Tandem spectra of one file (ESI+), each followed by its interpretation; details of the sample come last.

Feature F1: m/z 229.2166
other peaks: m/z 69.0700 [C5H9+], 81.0701 [C6H9+], 97.1016 [C7H13+], 117.0912 [C6H13O2+], 131.1068 [C7H15O2+ (C7H14 lost)]
main peaks: m/z 89.0600, 103.0753 [C5H11O2+], 229.2164 [precursor]
Result: C14H29O2+; most likely C14H28O2 as [M+H]+. No structure assigned. Class: Fatty Acyls. tR 851 s.

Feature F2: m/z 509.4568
other peaks: m/z 81.0700 [C6H9+], 83.0855 [C6H11+], 95.0857 [C7H11+], 97.1011 [C7H13+], 109.1013 [C8H13+], 121.1014 [C9H13+], 123.1171 [C9H15+], 139.1122 [C9H15O+], 149.1330 [C11H17+], 163.1485 [C12H19+]
main peaks: m/z 135.1168 [C10H15+], 219.2109 [C16H27+], 237.2213 [C16H29O+], 255.2320 [C16H31O2+]
Result: The ion is C32H61O4+. tR 875 s.

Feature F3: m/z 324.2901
other peaks: m/z 79.0541, 82.0652 [C5H8N+], 96.0812 [C6H10N+], 107.0857, 121.1016, 306.2800 [C20H36NO+ (H2O lost)], 324.2904 [precursor]
main peaks: m/z 264.2692 [C18H34N+ (C2H4O2 lost)]
Result: The ion is C20H38NO2+. Class: Sphingolipids. tR 763 s.

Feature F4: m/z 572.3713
other peaks: m/z 86.0964 [C5H12N+], 125.0001 [C2H6O4P+]
main peaks: m/z 104.1070 [C5H14NO+], 184.0732 [C5H15NO4P+], 572.3694 [precursor]
Result: [M+H]+ of LPC 22:4, C30H54NO7P. tR 737 s.

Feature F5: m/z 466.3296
other peaks: m/z 84.0812 [C5H10N+], 95.0856, 98.9842 [H4O4P+], 312.3265 [C20H42NO+], 448.3192 [C23H47NO5P+ (H2O lost)]
main peaks: m/z 294.3153 [C20H40N+], 466.3287 [precursor]
Result: C23H49NO6P+; most likely C23H48NO6P as [M+H]+. No structure assigned. Class: Glycerophospholipids. tR 795 s.

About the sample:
Species: Mus musculus
Instrument: impact II
Preparation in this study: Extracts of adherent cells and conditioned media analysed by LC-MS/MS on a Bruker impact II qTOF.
Dose: MOI 200
Strain: RAW264.7
Treatment: exposed to B. thailandensis
Time: 24 h post exposure
Material: conditioned medium
Data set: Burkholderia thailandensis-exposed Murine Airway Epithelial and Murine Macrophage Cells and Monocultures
